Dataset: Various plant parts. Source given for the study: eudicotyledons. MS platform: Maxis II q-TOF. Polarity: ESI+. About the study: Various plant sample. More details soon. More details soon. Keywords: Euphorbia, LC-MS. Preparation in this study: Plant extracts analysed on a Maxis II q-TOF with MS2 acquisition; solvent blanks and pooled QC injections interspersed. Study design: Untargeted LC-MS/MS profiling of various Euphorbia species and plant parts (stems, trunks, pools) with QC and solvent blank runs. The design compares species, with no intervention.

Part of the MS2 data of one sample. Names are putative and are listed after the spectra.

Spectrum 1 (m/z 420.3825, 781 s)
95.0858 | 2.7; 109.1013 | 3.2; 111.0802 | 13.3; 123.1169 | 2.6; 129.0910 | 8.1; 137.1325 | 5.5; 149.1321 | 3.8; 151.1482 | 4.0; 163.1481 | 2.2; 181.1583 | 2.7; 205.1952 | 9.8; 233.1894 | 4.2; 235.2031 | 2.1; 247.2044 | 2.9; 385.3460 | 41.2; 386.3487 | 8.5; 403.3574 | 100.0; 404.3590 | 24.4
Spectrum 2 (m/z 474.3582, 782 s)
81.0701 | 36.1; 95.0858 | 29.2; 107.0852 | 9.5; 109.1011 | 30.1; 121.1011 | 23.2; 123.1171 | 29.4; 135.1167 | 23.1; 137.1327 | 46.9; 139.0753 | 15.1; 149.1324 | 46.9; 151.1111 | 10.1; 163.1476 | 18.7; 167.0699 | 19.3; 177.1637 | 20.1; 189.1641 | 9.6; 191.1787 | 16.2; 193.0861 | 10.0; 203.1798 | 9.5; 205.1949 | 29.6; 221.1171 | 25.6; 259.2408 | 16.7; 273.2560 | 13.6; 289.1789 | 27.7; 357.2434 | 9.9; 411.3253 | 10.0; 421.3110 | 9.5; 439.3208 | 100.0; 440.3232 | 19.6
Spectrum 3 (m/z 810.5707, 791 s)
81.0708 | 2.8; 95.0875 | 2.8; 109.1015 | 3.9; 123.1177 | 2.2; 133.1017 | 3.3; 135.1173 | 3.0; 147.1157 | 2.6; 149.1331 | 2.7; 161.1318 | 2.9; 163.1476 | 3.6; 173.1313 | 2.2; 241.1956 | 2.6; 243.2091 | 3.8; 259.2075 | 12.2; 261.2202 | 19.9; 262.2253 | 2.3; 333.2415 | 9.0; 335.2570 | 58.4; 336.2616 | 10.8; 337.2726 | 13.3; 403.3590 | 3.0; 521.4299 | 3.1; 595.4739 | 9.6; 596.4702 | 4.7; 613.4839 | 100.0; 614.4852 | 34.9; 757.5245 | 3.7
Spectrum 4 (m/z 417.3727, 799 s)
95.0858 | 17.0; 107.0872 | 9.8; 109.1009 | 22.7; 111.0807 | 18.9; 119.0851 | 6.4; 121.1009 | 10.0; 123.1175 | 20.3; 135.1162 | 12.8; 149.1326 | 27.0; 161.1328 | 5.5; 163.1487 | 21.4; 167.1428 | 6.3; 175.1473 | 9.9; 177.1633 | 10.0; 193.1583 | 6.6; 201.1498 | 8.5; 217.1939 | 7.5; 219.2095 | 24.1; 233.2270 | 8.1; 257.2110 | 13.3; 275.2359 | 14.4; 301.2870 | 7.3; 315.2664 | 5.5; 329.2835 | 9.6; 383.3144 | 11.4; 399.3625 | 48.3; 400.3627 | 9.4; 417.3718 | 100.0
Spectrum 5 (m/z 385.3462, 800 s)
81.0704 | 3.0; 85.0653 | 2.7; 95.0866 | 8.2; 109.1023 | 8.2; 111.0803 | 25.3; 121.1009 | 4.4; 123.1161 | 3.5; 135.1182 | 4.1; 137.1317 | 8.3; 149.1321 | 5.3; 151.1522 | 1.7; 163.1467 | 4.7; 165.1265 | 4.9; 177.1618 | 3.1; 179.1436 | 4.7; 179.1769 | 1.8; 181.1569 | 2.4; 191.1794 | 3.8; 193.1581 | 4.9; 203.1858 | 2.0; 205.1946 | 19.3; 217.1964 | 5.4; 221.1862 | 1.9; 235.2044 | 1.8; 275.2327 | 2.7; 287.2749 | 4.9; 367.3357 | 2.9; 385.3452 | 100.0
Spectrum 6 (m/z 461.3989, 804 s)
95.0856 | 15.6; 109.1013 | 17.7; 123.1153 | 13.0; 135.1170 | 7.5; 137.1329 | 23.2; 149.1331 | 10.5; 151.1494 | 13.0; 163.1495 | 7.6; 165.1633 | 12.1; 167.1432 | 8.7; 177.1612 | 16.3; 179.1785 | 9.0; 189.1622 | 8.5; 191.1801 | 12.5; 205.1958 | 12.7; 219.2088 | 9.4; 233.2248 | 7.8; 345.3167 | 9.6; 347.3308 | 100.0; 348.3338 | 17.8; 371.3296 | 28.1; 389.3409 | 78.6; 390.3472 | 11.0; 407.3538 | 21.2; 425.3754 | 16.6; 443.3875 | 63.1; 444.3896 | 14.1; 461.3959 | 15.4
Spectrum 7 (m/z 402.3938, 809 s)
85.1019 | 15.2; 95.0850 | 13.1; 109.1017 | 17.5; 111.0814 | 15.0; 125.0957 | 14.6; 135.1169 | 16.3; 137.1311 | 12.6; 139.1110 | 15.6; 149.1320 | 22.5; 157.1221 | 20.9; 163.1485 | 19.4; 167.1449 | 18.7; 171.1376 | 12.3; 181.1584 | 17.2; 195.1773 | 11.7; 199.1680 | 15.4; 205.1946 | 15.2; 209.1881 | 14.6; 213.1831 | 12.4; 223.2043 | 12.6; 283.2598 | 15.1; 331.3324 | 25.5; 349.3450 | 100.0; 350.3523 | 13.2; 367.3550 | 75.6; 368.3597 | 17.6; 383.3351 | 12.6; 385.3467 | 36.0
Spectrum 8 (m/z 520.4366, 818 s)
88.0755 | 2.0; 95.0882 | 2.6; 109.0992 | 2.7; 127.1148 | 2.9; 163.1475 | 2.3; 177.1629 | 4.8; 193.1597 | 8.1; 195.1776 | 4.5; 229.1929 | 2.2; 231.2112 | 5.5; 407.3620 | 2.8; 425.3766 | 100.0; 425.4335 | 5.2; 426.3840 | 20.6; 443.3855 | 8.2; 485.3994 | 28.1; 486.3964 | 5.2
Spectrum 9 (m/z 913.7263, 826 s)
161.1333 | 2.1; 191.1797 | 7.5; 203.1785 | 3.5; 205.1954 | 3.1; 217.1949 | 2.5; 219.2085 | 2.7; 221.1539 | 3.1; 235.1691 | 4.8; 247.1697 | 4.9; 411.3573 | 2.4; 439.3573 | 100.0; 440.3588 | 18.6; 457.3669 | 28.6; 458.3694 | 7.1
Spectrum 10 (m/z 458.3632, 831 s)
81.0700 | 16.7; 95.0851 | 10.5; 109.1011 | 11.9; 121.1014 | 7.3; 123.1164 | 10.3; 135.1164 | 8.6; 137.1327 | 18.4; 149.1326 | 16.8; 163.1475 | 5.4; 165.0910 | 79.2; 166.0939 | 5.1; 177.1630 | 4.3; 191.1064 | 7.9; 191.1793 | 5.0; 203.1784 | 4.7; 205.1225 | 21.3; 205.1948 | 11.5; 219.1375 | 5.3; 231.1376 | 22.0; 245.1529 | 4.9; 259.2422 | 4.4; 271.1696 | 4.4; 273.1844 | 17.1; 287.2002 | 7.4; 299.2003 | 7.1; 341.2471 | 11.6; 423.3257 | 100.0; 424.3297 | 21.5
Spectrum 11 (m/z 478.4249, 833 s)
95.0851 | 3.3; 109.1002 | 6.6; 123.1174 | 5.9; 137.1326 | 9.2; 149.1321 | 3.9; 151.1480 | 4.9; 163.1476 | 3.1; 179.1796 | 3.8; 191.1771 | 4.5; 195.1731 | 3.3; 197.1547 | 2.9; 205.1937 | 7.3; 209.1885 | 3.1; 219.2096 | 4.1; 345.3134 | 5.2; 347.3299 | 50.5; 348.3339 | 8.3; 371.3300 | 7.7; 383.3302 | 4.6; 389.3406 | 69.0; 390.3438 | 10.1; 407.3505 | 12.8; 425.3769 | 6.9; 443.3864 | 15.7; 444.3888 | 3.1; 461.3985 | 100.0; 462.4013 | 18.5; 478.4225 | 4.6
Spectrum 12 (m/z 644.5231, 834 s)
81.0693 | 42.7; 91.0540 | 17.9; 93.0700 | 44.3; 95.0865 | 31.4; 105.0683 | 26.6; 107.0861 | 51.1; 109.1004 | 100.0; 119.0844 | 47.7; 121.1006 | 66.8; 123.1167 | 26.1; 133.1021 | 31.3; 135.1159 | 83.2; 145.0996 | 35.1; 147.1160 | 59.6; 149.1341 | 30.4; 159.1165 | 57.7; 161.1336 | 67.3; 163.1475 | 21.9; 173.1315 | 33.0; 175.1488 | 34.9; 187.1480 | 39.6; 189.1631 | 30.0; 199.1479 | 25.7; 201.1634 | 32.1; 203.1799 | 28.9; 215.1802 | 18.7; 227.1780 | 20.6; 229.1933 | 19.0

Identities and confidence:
1 (420.3825): Composition C27H50NO2+; not identified further.
Fragment ions: 111.0802 C7H11O+; 129.0910 C7H13O2+; 137.1325 C10H17+; 205.1952 C15H25+; 233.1894 C16H25O+ (C11H25NO lost); 385.3460 C27H45O+ (H2O + NH3 lost); 403.3574 C27H47O2+ (NH3 lost)
2 (474.3582): C29H48NO4+; most likely C29H44O4 as [M+NH4]+. No structure assigned.
Fragment ions: 81.0701 C6H9+; 95.0858 C7H11+; 107.0852 C8H11+; 109.1011 C8H13+; 137.1327 C10H17+; 139.0753 C8H11O2+; 151.1111 C10H15O+; 167.0699 C9H11O3+; 177.1637 C13H21+; 189.1641 C14H21+; 191.1787 C14H23+; 193.0861 C11H13O3+; 205.1949 C15H25+; 221.1171 C13H17O3+; 259.2408 C19H31+; 289.1789 C18H25O3+ (C11H23NO lost); 357.2434 C23H33O3+ (C6H15NO lost); 411.3253 C28H43O2+ (CH5NO2 lost); 421.3110 C29H41O2+ (2 H2O + NH3 lost); 439.3208 C29H43O3+ (H2O + NH3 lost)
3 (810.5707): Unassigned.
4 (417.3727): Composition C28H49O2+; not identified further.
Fragment ions: 95.0858 C7H11+; 109.1009 C8H13+; 111.0807 C7H11O+; 119.0851 C9H11+; 167.1428 C11H19O+; 177.1633 C13H21+; 193.1583 C13H21O+; 233.2270 C17H29+ (C11H20O2 lost); 275.2359 C19H31O+ (C9H18O lost); 329.2835 C23H37O+ (C5H12O lost); 399.3625 C28H47O+ (H2O lost); 417.3718 C28H49O2+ precursor
5 (385.3462): Best ion formula, uncertain: C27H45O+.
Fragment ions: 81.0704 C6H9+; 85.0653 C5H9O+; 111.0803 C7H11O+; 137.1317 C10H17+; 165.1265 C11H17O+; 179.1436 C12H19O+; 191.1794 C14H23+ (C13H22O lost); 193.1581 C13H21O+ (C14H24 lost); 205.1946 C15H25+ (C12H20O lost); 367.3357 C27H43+ (H2O lost); 385.3452 C27H45O+ precursor
6 (461.3989): Composition C30H53O3+; not identified further.
Fragment ions: 95.0856 C7H11+; 109.1013 C8H13+; 137.1329 C10H17+; 165.1633 C12H21+; 167.1432 C11H19O+; 179.1785 C13H23+; 191.1801 C14H23+; 205.1958 C15H25+; 345.3167 C24H41O+ (C6H12O2 lost); 347.3308 C24H43O+ (C6H10O2 lost); 371.3296 C26H43O+ (C4H10O2 lost); 389.3409 C26H45O2+ (C4H8O lost); 443.3875 C30H51O2+ (H2O lost); 461.3959 C30H53O3+ precursor
7 (402.3938): C24H52NO3+; most likely C24H48O3 as [M+NH4]+. No structure assigned.
Fragment ions: 85.1019 C6H13+; 95.0850 C7H11+; 109.1017 C8H13+; 111.0814 C7H11O+; 125.0957 C8H13O+; 139.1110 C9H15O+; 157.1221 C9H17O2+; 171.1376 C10H19O2+; 181.1584 C12H21O+; 205.1946 C15H25+ (C9H27NO3 lost); 349.3450 C24H45O+ (2 H2O + NH3 lost)
8 (520.4366): C32H58NO4+; most likely C32H54O4 as [M+NH4]+. No structure assigned.
Fragment ions: 177.1629 C13H21+; 231.2112 C17H27+; 425.3766 C30H49O+ (C2H9NO3 lost); 426.3840 C30H50O+•; 485.3994 C32H53O3+ (H2O + NH3 lost)
9 (913.7263): Composition C60H97O6+; not identified further.
Fragment ions: 191.1797 C14H23+; 235.1691 C15H23O2+; 247.1697 C16H23O2+; 439.3573 C30H47O2+; 457.3669 C30H49O3+
10 (458.3632): Composition C29H48NO3+; not identified further.
Fragment ions: 81.0700 C6H9+; 95.0851 C7H11+; 109.1011 C8H13+; 137.1327 C10H17+; 165.0910 C10H13O2+; 177.1630 C13H21+; 191.1064 C12H15O2+; 191.1793 C14H23+; 205.1225 C13H17O2+; 205.1948 C15H25+; 219.1375 C14H19O2+; 231.1376 C15H19O2+; 245.1529 C16H21O2+; 259.2422 C19H31+ (C10H17NO3 lost); 271.1696 C18H23O2+ (C11H25NO lost); 273.1844 C18H25O2+ (C11H23NO lost); 287.2002 C19H27O2+ (C10H21NO lost); 299.2003 C20H27O2+ (C9H21NO lost); 341.2471 C23H33O2+ (C6H15NO lost); 423.3257 C29H43O2+ (H2O + NH3 lost)
11 (478.4249): Composition C30H56NO3+; not identified further.
Fragment ions: 109.1002 C8H13+; 137.1326 C10H17+; 151.1480 C11H19+; 347.3299 C24H43O+ (C6H13NO2 lost); 383.3302 C27H43O+ (C3H13NO2 lost); 389.3406 C26H45O2+ (C4H11NO lost); 407.3505 C26H47O3+ (C4H9N lost); 425.3769 C30H49O+ (2 H2O + NH3 lost); 443.3864 C30H51O2+ (H2O + NH3 lost); 461.3985 C30H53O3+ (NH3 lost); 478.4225 C30H56NO3+ precursor
12 (644.5231): C40H70NO5+; most likely C40H66O5 as [M+NH4]+. No structure assigned.
Fragment ions: 81.0693 C6H9+; 91.0540 C7H7+; 93.0700 C7H9+; 107.0861 C8H11+; 109.1004 C8H13+; 173.1315 C13H17+; 187.1480 C14H19+; 189.1631 C14H21+; 199.1479 C15H19+; 201.1634 C15H21+; 215.1802 C16H23+
